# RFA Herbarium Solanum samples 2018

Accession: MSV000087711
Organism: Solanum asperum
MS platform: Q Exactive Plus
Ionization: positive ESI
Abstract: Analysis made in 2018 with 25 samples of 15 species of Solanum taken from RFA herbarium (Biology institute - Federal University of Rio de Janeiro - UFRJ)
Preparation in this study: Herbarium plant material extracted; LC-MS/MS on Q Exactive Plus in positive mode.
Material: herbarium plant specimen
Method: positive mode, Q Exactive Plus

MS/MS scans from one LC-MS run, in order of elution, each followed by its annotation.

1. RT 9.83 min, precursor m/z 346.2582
    peak 67.0546 9
    peak 69.0702 6
    peak 81.0702 13
    peak 93.0700 7
    peak 95.0858 9
    peak 107.0858 17 = C8H11+
    peak 109.1012 13 = C8H13+
    peak 119.0855 5 = C9H11+
    peak 121.1014 5 = C9H13+
    peak 125.0959 12 = C8H13O+
    peak 133.1007 9 = C10H13+
    peak 135.1165 5 = C10H15+
    peak 145.1009 5 = C11H13+
    peak 147.1161 6 = C11H15+
    peak 149.0955 7 = C10H13O+
    peak 149.1324 10 = C11H17+
    peak 155.1063 27 = C9H15O2+
    peak 159.1165 7 = C12H15+
    peak 171.1016 6 = C9H15O3+
    peak 173.1170 100 = C9H17O3+
    peak 177.1268 5 = C12H17O+
    peak 189.1118 21
    peak 190.1433 5 = C9H20NO3+
    peak 195.1375 30
    peak 213.1480 33 = C12H21O3+
    peak 257.1891 9 = C18H25O+ loss of H11NO4
    peak 275.2000 90 = C18H27O2+ loss of H9NO3
    peak 293.2105 52 = C18H29O3+ loss of 2 H2O + NH3
-> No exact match. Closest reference: FA 18:1;O3 ([M+NH4]+ 348.2744), shifted by -2.0157 (-H2). That gives C18H32O5 ([M+NH4]+). Treat the relationship as a lead only.

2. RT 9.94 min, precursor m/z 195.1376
    peak 67.0547 53 = C5H7+
    peak 69.0704 15 = C5H9+
    peak 79.0547 18 = C6H7+
    peak 81.0339 18 = C5H5O+
    peak 81.0703 84 = C6H9+
    peak 83.0859 17 = C6H11+
    peak 89.0600 63
    peak 91.0545 17 = C7H7+
    peak 93.0701 55 = C7H9+
    peak 95.0858 31 = C7H11+
    peak 97.0650 16 = C6H9O+ loss of C6H10O
    peak 107.0857 25 = C8H11+ loss of C4H8O2
    peak 111.0805 10 = C7H11O+ loss of C5H8O
    peak 112.9668 14
    peak 113.9637 19
    peak 117.0699 13 = C9H9+ loss of C3H10O2
    peak 121.0647 10 = C8H9O+ loss of C4H10O
    peak 121.1011 16 = C9H13+ loss of C3H6O2
    peak 130.9772 9
    peak 131.0854 14 = C10H11+ loss of C2H8O2
    peak 131.9741 10
    peak 133.0858 22
    peak 133.1011 44 = C10H13+ loss of C2H6O2
    peak 135.1166 47 = C10H15+ loss of C2H4O2
    peak 149.1322 53 = C11H17+ loss of CH2O2
    peak 159.1165 36 = C12H15+ loss of 2 H2O
    peak 177.1270 32 = C12H17O+ loss of H2O
    peak 195.1379 100 = precursor
-> Composition C12H19O2+; not identified further.

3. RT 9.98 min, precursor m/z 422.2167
    peak 67.9213 5
    peak 67.9251 8
    peak 73.9286 3
    peak 131.0491 3
    peak 147.0451 3
    peak 151.0748 5 = C9H11O2+
    peak 161.0599 4
    peak 163.0750 26 = C10H11O2+
    peak 167.0701 81 = C9H11O3+
    peak 173.1177 4 = C9H17O3+
    peak 177.0917 6 = C11H13O2+
    peak 179.0699 7 = C10H11O3+
    peak 181.0856 5 = C10H13O3+
    peak 193.0857 27 = C11H13O3+
    peak 229.1425 12 = C12H21O4+
    peak 355.1538 11 = C21H23O5+ loss of CH9NO2
    peak 387.1799 14 = C22H27O6+ loss of H2O + NH3
    peak 405.1902 100 = C22H29O7+ loss of NH3
    peak 422.2120 5 = precursor
-> Ion C22H32NO7+, likely [M+NH4]+ of C22H28O7; structure open.
Candidates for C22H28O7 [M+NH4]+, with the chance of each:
COc1cc(CCC(=O)CC(O)CCc2cc(OC)c(O)c(OC)c2)ccc1O (15%)
CC=Cc1cc(OC)c(OC(CO)Cc2cc(OC)c(O)c(OC)c2)c(OC)c1 (in silico) (3%)
other (82%)

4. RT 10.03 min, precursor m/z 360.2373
    peak 69.0341 5 = C4H5O+
    peak 89.0600 3
    peak 97.0649 2
    peak 113.0598 6 = C6H9O2+
    peak 121.0646 3
    peak 125.0958 5 = C8H13O+
    peak 137.0959 9 = C9H13O+
    peak 139.0752 12 = C8H11O2+
    peak 153.0901 2
    peak 157.0858 4 = C8H13O3+
    peak 159.0799 3
    peak 171.1012 2
    peak 185.1165 6 = C10H17O3+
    peak 187.1322 2
    peak 189.1117 11 = C9H17O4+
    peak 217.1213 5
    peak 233.1533 3
    peak 235.1317 14
    peak 271.1685 4
    peak 289.1789 11 = C18H25O3+ loss of H9NO3
    peak 307.1901 15 = C18H27O4+ loss of 2 H2O + NH3
    peak 325.2001 100 = C18H29O5+ loss of H2O + NH3
    peak 343.2107 26 = C18H31O6+ loss of NH3
-> Ion C18H34NO6+, likely [M+NH4]+ of C18H30O6; structure open.

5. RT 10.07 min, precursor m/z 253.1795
    peak 67.0547 38 = C5H7+
    peak 69.0704 22 = C5H9+
    peak 79.0547 31 = C6H7+
    peak 81.0702 55 = C6H9+
    peak 83.0858 25 = C6H11+
    peak 91.0545 30 = C7H7+
    peak 93.0701 82 = C7H9+
    peak 95.0858 47 = C7H11+
    peak 97.1015 21 = C7H13+
    peak 105.0700 16 = C8H9+
    peak 107.0857 67 = C8H11+
    peak 109.1014 19 = C8H13+
    peak 117.0698 21 = C9H9+
    peak 119.0855 40 = C9H11+
    peak 121.1011 100 = C9H13+
    peak 131.0853 40 = C10H11+
    peak 133.1009 44 = C10H13+
    peak 135.0801 17 = C9H11O+
    peak 135.1163 28 = C10H15+
    peak 137.0957 14 = C9H13O+
    peak 147.1162 13 = C11H15+
    peak 173.1320 21 = C13H17+ loss of C2H8O3
    peak 175.1475 15 = C13H19+ loss of C2H6O3
    peak 189.1634 24 = C14H21+ loss of CH2O2 + H2O
    peak 199.1479 36 = C15H19+ loss of 3 H2O
    peak 212.1073 20
    peak 217.1581 31 = C15H21O+ loss of 2 H2O
    peak 235.1687 83 = C15H23O2+ loss of H2O
-> Composition C15H25O3+; not identified further.

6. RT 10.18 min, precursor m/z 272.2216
    peak 71.0496 27 = C4H7O+
    peak 79.0547 6 = C6H7+
    peak 81.0703 13 = C6H9+
    peak 93.0701 9 = C7H9+
    peak 95.0856 15 = C7H11+
    peak 99.0810 5 = C6H11O+
    peak 105.0698 6 = C8H9+
    peak 107.0856 10 = C8H11+
    peak 109.1010 9 = C8H13+
    peak 119.0858 5 = C9H11+
    peak 121.1011 9 = C9H13+
    peak 123.1169 4 = C9H15+
    peak 125.0961 26 = C8H13O+
    peak 127.0751 8 = C7H11O2+
    peak 127.1113 10 = C8H15O+
    peak 133.1010 65 = C10H13+
    peak 143.1064 45 = C8H15O2+
    peak 145.1008 11 = C11H13+
    peak 147.1161 15 = C11H15+
    peak 149.1322 27 = C11H17+
    peak 151.1116 10
    peak 155.1066 7 = C9H15O2+
    peak 159.1166 11 = C12H15+
    peak 167.1428 93 = C11H19O+
    peak 169.1219 6 = C10H17O2+
    peak 201.1637 18 = C15H21+ loss of H9NO3
    peak 219.1741 100 = C15H23O+ loss of 2 H2O + NH3
    peak 237.1842 36 = C15H25O2+ loss of H2O + NH3
-> Ion C15H30NO3+, likely [M+NH4]+ of C15H26O3; structure open.

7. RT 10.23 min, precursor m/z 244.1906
    peak 81.0696 2
    peak 95.0852 2
    peak 163.1479 8 = C12H19+ loss of CH7NO3
    peak 180.1743 10 = C12H22N+ loss of CH2O2 + H2O
    peak 181.1583 4
    peak 198.1847 4 = C12H24NO+ loss of CH2O2
    peak 208.1692 2
    peak 226.1797 100 = C13H24NO2+ loss of H2O
-> Ion C13H26NO3+, likely [M+H]+ of C13H25NO3; structure open. Class: Fatty Acyls.
Candidates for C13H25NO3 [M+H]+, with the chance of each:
13-amino-13-oxotridecanoic acid, NC(=O)CCCCCCCCCCCC(=O)O (in silico) (21%)
other (79%)

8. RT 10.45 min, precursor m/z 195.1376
    peak 67.0547 63 = C5H7+
    peak 69.0704 16 = C5H9+
    peak 79.0547 20 = C6H7+
    peak 81.0339 12 = C5H5O+
    peak 81.0703 100 = C6H9+
    peak 83.0494 8 = C5H7O+
    peak 83.0859 18 = C6H11+
    peak 89.0600 56
    peak 91.0546 17 = C7H7+
    peak 93.0702 60 = C7H9+
    peak 95.0858 36 = C7H11+
    peak 97.0650 17 = C6H9O+ loss of C6H10O
    peak 107.0857 28 = C8H11+ loss of C4H8O2
    peak 111.0803 11 = C7H11O+ loss of C5H8O
    peak 112.9668 12
    peak 113.9637 12
    peak 117.0700 15 = C9H9+ loss of C3H10O2
    peak 121.1009 14 = C9H13+ loss of C3H6O2
    peak 123.1168 7 = C9H15+ loss of C3H4O2
    peak 131.0853 12 = C10H11+ loss of C2H8O2
    peak 131.9740 7
    peak 133.0858 19
    peak 133.1010 46 = C10H13+ loss of C2H6O2
    peak 135.1166 49 = C10H15+ loss of C2H4O2
    peak 149.1323 59 = C11H17+ loss of CH2O2
    peak 159.1165 43 = C12H15+ loss of 2 H2O
    peak 177.1270 33 = C12H17O+ loss of H2O
    peak 195.1378 97 = precursor
-> Composition C12H19O2+; not identified further.

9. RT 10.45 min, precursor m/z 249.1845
    peak 67.0547 6 = C5H7+
    peak 79.0545 4 = C6H7+
    peak 81.0702 9 = C6H9+
    peak 83.0857 3 = C6H11+
    peak 91.0543 3 = C7H7+
    peak 93.0701 13 = C7H9+
    peak 95.0857 6 = C7H11+
    peak 99.0805 3 = C6H11O+
    peak 105.0698 2 = C8H9+
    peak 107.0857 15 = C8H11+
    peak 109.1014 4 = C8H13+
    peak 119.0855 3 = C9H11+
    peak 121.1012 33 = C9H13+
    peak 131.0852 3 = C10H11+
    peak 133.1010 5 = C10H13+
    peak 135.1165 13 = C10H15+
    peak 137.0957 8 = C9H13O+
    peak 145.1007 2 = C11H13+
    peak 147.1168 4 = C11H15+
    peak 149.0962 5 = C10H13O+
    peak 149.1322 2 = C11H17+
    peak 151.1115 4 = C10H15O+ loss of C6H10O
    peak 153.0907 5 = C9H13O2+ loss of C7H12
    peak 167.1064 2 = C10H15O2+ loss of C6H10
    peak 203.1790 4 = C15H23+ loss of CH2O2
    peak 213.1632 6 = C16H21+ loss of 2 H2O
    peak 231.1737 9 = C16H23O+ loss of H2O
    peak 249.1842 100 = precursor
-> Composition C16H25O2+; not identified further.

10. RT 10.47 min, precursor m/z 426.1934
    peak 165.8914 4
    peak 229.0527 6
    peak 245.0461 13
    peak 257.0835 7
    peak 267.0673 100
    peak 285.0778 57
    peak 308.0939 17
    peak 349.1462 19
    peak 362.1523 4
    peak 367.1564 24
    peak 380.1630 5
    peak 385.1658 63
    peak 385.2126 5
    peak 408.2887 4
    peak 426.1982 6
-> Unassigned.

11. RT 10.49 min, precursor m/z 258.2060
    peak 71.0860 42 = C5H11+
    peak 88.1123 13 = C5H14N+
    peak 152.1063 7
    peak 170.1172 45 = C9H16NO2+ loss of C5H12O
    peak 212.2005 3
    peak 240.1953 100 = C14H26NO2+ loss of H2O
    peak 258.2064 10 = precursor
-> Ion C14H28NO3+, likely [M+H]+ of C14H27NO3; structure open.
Candidates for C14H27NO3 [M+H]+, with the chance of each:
9-oxo-9-(pentylamino)nonanoic acid, CCCCCNC(=O)CCCCCCCC(=O)O (26%)
CCC(C)CNC(=O)CCCCCCCC(=O)O (in silico) (7%)
other (67%)

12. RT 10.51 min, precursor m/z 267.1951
    peak 67.0538 3 = C5H7+
    peak 81.0693 5 = C6H9+
    peak 83.0848 7 = C6H11+
    peak 93.0701 6 = C7H9+
    peak 95.0857 5 = C7H11+
    peak 99.0797 3 = C6H11O+
    peak 107.0857 8 = C8H11+
    peak 109.1012 4 = C8H13+
    peak 111.0804 4 = C7H11O+
    peak 119.0854 5 = C9H11+
    peak 121.1011 22 = C9H13+
    peak 123.0803 4 = C8H11O+
    peak 131.0845 3 = C10H11+
    peak 133.1010 13 = C10H13+
    peak 135.0802 3 = C9H11O+
    peak 135.1167 9 = C10H15+
    peak 137.0958 21 = C9H13O+
    peak 147.1163 6 = C11H15+
    peak 149.0959 4 = C10H13O+
    peak 151.1115 15 = C10H15O+
    peak 153.0907 4
    peak 167.1059 3
    peak 203.1790 6 = C15H23+ loss of CH2O2 + H2O
    peak 213.1634 11 = C16H21+ loss of 3 H2O
    peak 221.1891 2 = C15H25O+ loss of CH2O2
    peak 231.1739 18 = C16H23O+ loss of 2 H2O
    peak 249.1844 100 = C16H25O2+ loss of H2O
    peak 267.1952 40 = precursor
-> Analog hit: FA 18:2;O | [M+H]+ | delta -30.0470 | -C2H6. So [M+H]+ of C16H26O3. Treat the relationship as a lead only.
